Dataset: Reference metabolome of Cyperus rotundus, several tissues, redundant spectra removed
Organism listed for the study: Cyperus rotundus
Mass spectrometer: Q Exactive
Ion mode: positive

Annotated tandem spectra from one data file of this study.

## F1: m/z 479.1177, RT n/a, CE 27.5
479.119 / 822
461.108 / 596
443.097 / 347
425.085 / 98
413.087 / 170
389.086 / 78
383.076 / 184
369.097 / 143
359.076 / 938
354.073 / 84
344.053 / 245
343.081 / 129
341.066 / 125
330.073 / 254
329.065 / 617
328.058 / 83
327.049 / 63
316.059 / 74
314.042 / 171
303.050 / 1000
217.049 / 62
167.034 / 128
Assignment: Ion formula C22H23O12+; adduct and structure open.
Annotated peaks: 479.119 C22H23O12+ (precursor); 461.108 C22H21O11+ (H2O lost); 443.097 C22H19O10+ (2 H2O lost); 413.087 C21H17O9+ (CH6O3 lost); 383.076 C20H15O8+ (C2H8O4 lost); 369.097 C20H17O7+; 359.076 C18H15O8+; 344.053 C17H12O8+•; 343.081 C18H15O7+; 341.066 C18H13O7+; 330.073 C17H14O7+•; 329.065 C17H13O7+; 314.042 C16H10O7+•; 303.050 C15H11O7+; 217.049 C12H9O4+; 167.034 C8H7O4+

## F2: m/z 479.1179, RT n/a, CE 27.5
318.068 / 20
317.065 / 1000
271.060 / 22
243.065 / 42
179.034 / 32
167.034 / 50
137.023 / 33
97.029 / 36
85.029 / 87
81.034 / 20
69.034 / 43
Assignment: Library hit: Rhamnetin 3-galactoside; C22H22O12; [M+H]+; COc1cc(O)c2c(=O)c(OC3OC(CO)C(O)C(O)C3O)c(-c3ccc(O)c(O)c3)oc2c1. Isomers are not excluded.
Annotated peaks: 317.065 C16H13O7+; 271.060 C15H11O5+; 243.065 C14H11O4+; 179.034 C9H7O4+; 167.034 C8H7O4+; 137.023 C7H5O3+; 97.029 C5H5O2+; 85.029 C4H5O2+; 81.034 C5H5O+; 69.034 C4H5O+

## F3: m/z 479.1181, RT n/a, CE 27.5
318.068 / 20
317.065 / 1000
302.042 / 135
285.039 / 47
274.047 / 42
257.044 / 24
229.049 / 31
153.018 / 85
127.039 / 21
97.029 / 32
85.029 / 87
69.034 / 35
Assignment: Isorhamnetin-3-O-glucoside, C22H22O12, [M+H]+, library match (level 2). SMILES COc1cc(-c2oc3cc(O)cc(O)c3c(=O)c2OC2OC(CO)C(O)C(O)C2O)ccc1O A positional isomer or stereoisomer could give the same spectrum.
Annotated peaks: 317.065 C16H13O7+; 302.042 C15H10O7+•; 285.039 C15H9O6+; 257.044 C14H9O5+; 229.049 C13H9O4+; 153.018 C7H5O4+; 127.039 C6H7O3+; 97.029 C5H5O2+; 85.029 C4H5O2+; 69.034 C4H5O+
